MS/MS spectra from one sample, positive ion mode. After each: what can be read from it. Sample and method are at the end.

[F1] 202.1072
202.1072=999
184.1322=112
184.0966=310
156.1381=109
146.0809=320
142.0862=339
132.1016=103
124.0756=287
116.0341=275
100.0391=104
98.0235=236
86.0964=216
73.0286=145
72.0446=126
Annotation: Ion formula C9H16NO4+; adduct and structure open. Class: Organooxygen compounds. Observed at 0.5 min.
Peak assignments: 72.0446 = C3H6NO+; 73.0286 = C3H5O2+; 86.0964 = C5H12N+; 98.0235 = C4H4NO2+; 100.0391 = C4H6NO2+; 116.0341 = C4H6NO3+ (loss of C5H10O); 124.0756 = C7H10NO+ (loss of C2H6O3); 132.1016 = C6H14NO2+ (loss of C3H2O2); 142.0862 = C7H12NO2+ (loss of C2H4O2); 146.0809 = C6H12NO3+ (loss of C3H4O); 184.0966 = C9H14NO3+ (loss of H2O); 202.1072 = C9H16NO4+ precursor

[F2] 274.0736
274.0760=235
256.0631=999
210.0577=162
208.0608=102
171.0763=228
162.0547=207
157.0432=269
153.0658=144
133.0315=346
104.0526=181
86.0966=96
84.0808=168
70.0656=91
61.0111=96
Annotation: C11H16NO5S+; most likely C11H15NO5S as [M+H]+. No structure assigned. Class: Carboxylic acids and derivatives. Observed at 0.6 min.
Candidates for C11H15NO5S [M+H]+, with the chance of each: CSCCC(NC(=O)c1ccc(CO)o1)C(=O)O (in silico), p=16%; other, p=84%
Peak assignments: 61.0111 = C2H5S+; 70.0656 = C4H8N+; 84.0808 = C5H10N+; 86.0966 = C5H12N+; 104.0526 = C4H10NS+; 133.0315 = C5H9O2S+; 162.0547 = C9H8NO2+; 208.0608 = C10H10NO4+ (loss of CH6OS); 210.0577 = C10H12NO2S+ (loss of CH2O2 + H2O); 256.0631 = C11H14NO4S+ (loss of H2O); 274.0760 = C11H16NO5S+ precursor

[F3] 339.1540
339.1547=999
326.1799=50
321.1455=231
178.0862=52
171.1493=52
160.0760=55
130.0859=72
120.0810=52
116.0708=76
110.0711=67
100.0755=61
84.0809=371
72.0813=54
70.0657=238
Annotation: C16H23N2O6+; most likely C16H22N2O6 as [M+H]+. No structure assigned. Observed at 0.6 min.
Peak assignments: 70.0657 = C4H8N+; 72.0813 = C4H10N+; 84.0809 = C5H10N+; 100.0755 = C5H10NO+; 116.0708 = C5H10NO2+; 120.0810 = C8H10N+; 130.0859 = C6H12NO2+; 160.0760 = C10H10NO+; 171.1493 = C9H19N2O+; 178.0862 = C10H12NO2+; 321.1455 = C16H21N2O5+ (loss of H2O); 339.1547 = C16H23N2O6+ precursor

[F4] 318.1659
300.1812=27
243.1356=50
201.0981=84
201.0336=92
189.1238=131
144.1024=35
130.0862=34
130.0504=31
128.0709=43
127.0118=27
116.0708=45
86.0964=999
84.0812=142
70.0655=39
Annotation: C13H24N3O6+; most likely C13H23N3O6 as [M+H]+. No structure assigned. Observed at 0.6 min.
Candidates for C13H23N3O6 [M+H]+, with the chance of each: gamma-Glu-Leu-Gly, CC(C)CC(NC(=O)CCC(N)C(=O)O)C(=O)NCC(=O)O, p=16%; other, p=84%
Peak assignments: 84.0812 = C5H10N+; 86.0964 = C5H12N+; 116.0708 = C5H10NO2+; 128.0709 = C6H10NO2+; 189.1238 = C8H17N2O3+

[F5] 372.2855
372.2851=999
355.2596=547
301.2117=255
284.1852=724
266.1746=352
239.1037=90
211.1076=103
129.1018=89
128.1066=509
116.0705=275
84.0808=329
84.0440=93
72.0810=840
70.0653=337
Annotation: Best ion formula, uncertain: C19H38N3O4+. Observed at 0.6 min.
Peak assignments: 70.0653 = C4H8N+; 72.0810 = C4H10N+; 84.0440 = C4H6NO+; 84.0808 = C5H10N+; 116.0705 = C5H10NO2+; 128.1066 = C7H14NO+; 129.1018 = C6H13N2O+; 284.1852 = C15H26NO4+ (loss of C4H12N2); 301.2117 = C15H29N2O4+ (loss of C4H9N); 355.2596 = C19H35N2O4+ (loss of NH3); 372.2851 = C19H38N3O4+ precursor

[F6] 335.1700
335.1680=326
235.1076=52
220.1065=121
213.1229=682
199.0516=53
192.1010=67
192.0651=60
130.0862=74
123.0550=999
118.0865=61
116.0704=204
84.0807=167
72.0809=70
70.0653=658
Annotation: C16H23N4O4+; most likely C16H22N4O4 as [M+H]+. No structure assigned. Class: Carboxylic acids and derivatives. Observed at 0.6 min.
Candidates for C16H22N4O4 [M+H]+, with the chance of each: O=C(O)C1CCCN1C(=O)C1CCCN1C(=O)CCc1cnc[nH]1 (in silico), p=22%; other, p=78%
Peak assignments: 70.0653 = C4H8N+; 72.0809 = C4H10N+; 84.0807 = C5H10N+; 116.0704 = C5H10NO2+; 118.0865 = C5H12NO2+; 123.0550 = C6H7N2O+; 130.0862 = C6H12NO2+; 192.0651 = C10H10NO3+; 192.1010 = C11H14NO2+; 213.1229 = C10H17N2O3+; 235.1076 = C12H15N2O3+; 335.1680 = C16H23N4O4+ precursor

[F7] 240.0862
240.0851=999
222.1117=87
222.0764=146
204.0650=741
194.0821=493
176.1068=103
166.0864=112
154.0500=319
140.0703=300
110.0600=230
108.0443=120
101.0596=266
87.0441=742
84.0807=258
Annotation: Ion formula C11H14NO5+; adduct and structure open. Observed at 0.7 min.
Peak assignments: 84.0807 = C5H10N+; 87.0441 = C4H7O2+; 101.0596 = C5H9O2+; 108.0443 = C6H6NO+; 110.0600 = C6H8NO+; 140.0703 = C7H10NO2+; 154.0500 = C7H8NO3+ (loss of C4H6O2); 166.0864 = C9H12NO2+ (loss of C2H2O3); 204.0650 = C11H10NO3+ (loss of 2 H2O); 222.0764 = C11H12NO4+ (loss of H2O); 240.0851 = C11H14NO5+ precursor

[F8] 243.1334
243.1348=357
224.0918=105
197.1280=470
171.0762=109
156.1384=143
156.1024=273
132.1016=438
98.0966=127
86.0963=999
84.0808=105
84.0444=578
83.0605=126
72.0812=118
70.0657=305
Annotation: Ion formula C11H19N2O4+; adduct and structure open. Class: Carboxylic acids and derivatives. Observed at 0.7 min.
Peak assignments: 70.0657 = C4H8N+; 72.0812 = C4H10N+; 83.0605 = C4H7N2+; 84.0444 = C4H6NO+; 84.0808 = C5H10N+; 86.0963 = C5H12N+; 98.0966 = C6H12N+; 132.1016 = C6H14NO2+; 156.1024 = C8H14NO2+ (loss of C3H5NO2); 156.1384 = C9H18NO+ (loss of C2HNO3); 171.0762 = C7H11N2O3+ (loss of C4H8O); 197.1280 = C10H17N2O2+ (loss of CH2O2); 243.1348 = C11H19N2O4+ precursor

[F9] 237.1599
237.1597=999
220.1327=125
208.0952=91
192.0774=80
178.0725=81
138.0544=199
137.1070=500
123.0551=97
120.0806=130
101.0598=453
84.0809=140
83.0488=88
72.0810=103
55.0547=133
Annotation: Ion formula C13H21N2O2+; adduct and structure open. Observed at 0.7 min.
Peak assignments: 55.0547 = C4H7+; 72.0810 = C4H10N+; 83.0488 = C5H7O+; 84.0809 = C5H10N+; 101.0598 = C5H9O2+; 120.0806 = C8H10N+; 123.0551 = C6H7N2O+; 137.1070 = C8H13N2+; 138.0544 = C7H8NO2+ (loss of C6H13N); 220.1327 = C13H18NO2+ (loss of NH3); 237.1597 = C13H21N2O2+ precursor

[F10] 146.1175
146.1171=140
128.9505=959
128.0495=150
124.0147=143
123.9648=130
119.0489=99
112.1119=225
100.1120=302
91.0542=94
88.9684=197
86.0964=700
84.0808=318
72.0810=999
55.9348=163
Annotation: Ion formula C7H16NO2+; adduct and structure open. Observed at 0.8 min.
Peak assignments: 72.0810 = C4H10N+ (loss of C3H6O2); 84.0808 = C5H10N+ (loss of C2H6O2); 86.0964 = C5H12N+ (loss of C2H4O2); 100.1120 = C6H14N+ (loss of CH2O2); 146.1171 = C7H16NO2+ precursor

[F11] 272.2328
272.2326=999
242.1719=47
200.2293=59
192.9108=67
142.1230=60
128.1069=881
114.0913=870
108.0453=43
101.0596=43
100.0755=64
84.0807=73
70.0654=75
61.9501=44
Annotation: Ion formula C14H30N3O2+; adduct and structure open. Observed at 0.9 min.
Peak assignments: 70.0654 = C4H8N+; 84.0807 = C5H10N+; 100.0755 = C5H10NO+; 101.0596 = C5H9O2+; 114.0913 = C6H12NO+; 128.1069 = C7H14NO+; 142.1230 = C8H16NO+; 272.2326 = C14H30N3O2+ precursor

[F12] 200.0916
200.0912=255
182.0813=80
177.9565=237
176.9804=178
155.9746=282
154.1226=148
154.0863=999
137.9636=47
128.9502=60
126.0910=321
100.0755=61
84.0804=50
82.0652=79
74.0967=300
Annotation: Ion formula C9H14NO4+; adduct and structure open. Observed at 0.9 min.
Candidates for C9H13NO4 [M+H]+, with the chance of each: 1-(2-oxopropanoyl)piperidine-2-carboxylic acid, CC(=O)C(=O)N1CCCCC1C(=O)O, p=24%; 1-(2-oxobutanoyl)pyrrolidine-2-carboxylic acid, CCC(=O)C(=O)N1CCCC1C(=O)O, p=6%; other, p=70%
Peak assignments: 82.0652 = C5H8N+; 84.0804 = C5H10N+; 100.0755 = C5H10NO+; 126.0910 = C7H12NO+ (loss of C2H2O3); 154.0863 = C8H12NO2+ (loss of CH2O2); 182.0813 = C9H12NO3+ (loss of H2O); 200.0912 = C9H14NO4+ precursor

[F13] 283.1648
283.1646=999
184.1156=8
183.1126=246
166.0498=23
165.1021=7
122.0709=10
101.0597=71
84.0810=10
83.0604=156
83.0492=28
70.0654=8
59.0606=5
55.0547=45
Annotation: Best ion formula, uncertain: C14H23N2O4+. Observed at 1.0 min.
Candidates for C14H23N2O4 [M]+, with the chance of each: Cc1n(CCCCC(=O)O)cc[n+]1CCCCC(=O)O (in silico), p=16%; other, p=84%
Peak assignments: 55.0547 = C4H7+; 83.0492 = C5H7O+; 83.0604 = C4H7N2+; 84.0810 = C5H10N+; 101.0597 = C5H9O2+; 166.0498 = C8H8NO3+; 183.1126 = C9H15N2O2+; 283.1646 = C14H23N2O4+ precursor

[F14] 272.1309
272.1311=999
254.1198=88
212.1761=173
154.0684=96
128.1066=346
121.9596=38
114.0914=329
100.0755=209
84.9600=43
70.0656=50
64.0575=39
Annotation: C13H22NO3S+; most likely C13H21NO3S as [M+H]+. No structure assigned. Observed at 1.0 min.
Candidates for C13H21NO3S [M+H]+, with the chance of each: 2,4-dimethyl-3-(3-morpholin-4-ylpropoxy)-2H-thiophen-5-one, CC1=C(OCCCN2CCOCC2)C(C)SC1=O, p=43%; other, p=57%
Peak assignments: 70.0656 = C4H8N+; 100.0755 = C5H10NO+; 114.0914 = C6H12NO+; 128.1066 = C7H14NO+; 154.0684 = C8H12NS+; 254.1198 = C13H20NO2S+ (loss of H2O); 272.1311 = C13H22NO3S+ precursor

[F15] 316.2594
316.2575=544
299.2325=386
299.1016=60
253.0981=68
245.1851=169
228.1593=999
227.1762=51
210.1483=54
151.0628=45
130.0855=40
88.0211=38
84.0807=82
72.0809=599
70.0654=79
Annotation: C16H34N3O3+; most likely C16H33N3O3 as [M+H]+. No structure assigned. Observed at 1.0 min.
Candidates for C16H33N3O3 [M+H]+, with the chance of each: NCCCCNCCCNC(=O)CCCCCCCC(=O)O (in silico), p=14%; NCCCNCCCCNC(=O)CCCCCCCC(=O)O (in silico), p=6%; other, p=80%
Peak assignments: 70.0654 = C4H8N+; 72.0809 = C4H10N+; 84.0807 = C5H10N+; 228.1593 = C12H22NO3+ (loss of C4H12N2); 245.1851 = C12H25N2O3+ (loss of C4H9N); 299.2325 = C16H31N2O3+ (loss of NH3); 316.2575 = C16H34N3O3+ precursor

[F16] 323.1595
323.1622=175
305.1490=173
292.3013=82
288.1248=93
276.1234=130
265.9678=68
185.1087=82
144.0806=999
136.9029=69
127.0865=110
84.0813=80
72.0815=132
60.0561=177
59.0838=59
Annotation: C16H23N2O5+; most likely C16H22N2O5 as [M+H]+. No structure assigned. Observed at 1.1 min.
Candidates for C16H22N2O5 [M+H]+, with the chance of each: NCCc1cn(C2OC(CO)C(O)C(O)C2O)c2ccccc12, p=25%; other, p=75%
Peak assignments: 72.0815 = C4H10N+; 84.0813 = C5H10N+; 127.0865 = C6H11N2O+; 144.0806 = C10H10N+; 276.1234 = C15H18NO4+ (loss of CH5NO); 305.1490 = C16H21N2O4+ (loss of H2O); 323.1622 = C16H23N2O5+ precursor

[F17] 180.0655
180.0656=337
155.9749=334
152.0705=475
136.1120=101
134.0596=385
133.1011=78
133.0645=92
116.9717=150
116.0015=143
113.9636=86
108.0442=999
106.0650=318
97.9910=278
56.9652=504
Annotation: Ion formula C9H10NO3+; adduct and structure open. Observed at 1.2 min.
Peak assignments: 106.0650 = C7H8N+ (loss of C2H2O3); 108.0442 = C6H6NO+ (loss of C3H4O2); 134.0596 = C8H8NO+ (loss of CH2O2); 152.0705 = C8H10NO2+ (loss of CO); 180.0656 = C9H10NO3+ precursor

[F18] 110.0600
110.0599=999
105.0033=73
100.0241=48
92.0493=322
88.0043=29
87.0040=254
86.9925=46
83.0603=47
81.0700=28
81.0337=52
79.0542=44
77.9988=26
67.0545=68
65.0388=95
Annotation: C6H8NO+; most likely C6H7NO as [M+H]+. No structure assigned. Observed at 1.5 min.
Peak assignments: 65.0388 = C5H5+ (loss of CH3NO); 67.0545 = C5H7+ (loss of HNCO); 81.0337 = C5H5O+ (loss of CH3N); 92.0493 = C6H6N+ (loss of H2O); 110.0599 = C6H8NO+ precursor

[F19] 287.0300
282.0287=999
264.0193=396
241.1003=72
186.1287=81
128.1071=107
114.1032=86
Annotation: No annotation. Observed at 1.6 min.

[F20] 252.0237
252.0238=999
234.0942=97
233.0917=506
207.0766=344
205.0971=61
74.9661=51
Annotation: Not annotated. Observed at 1.7 min.

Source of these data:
Source: Mus musculus
MS platform: Q Exactive
Preparation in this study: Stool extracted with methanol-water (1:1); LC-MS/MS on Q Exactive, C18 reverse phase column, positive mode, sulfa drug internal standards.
Sample: extract: methanol-water (1:1); sleep: sleep deprivation; material: stool; time: surgery; latitude and longitude as deposited: 42.06 N, 87.67 W; method: C18 reverse phase, positive mode, Q Exactive; treatment: BBS (control); strain: C57BL/6N
Dataset: ONR Primary - Stool
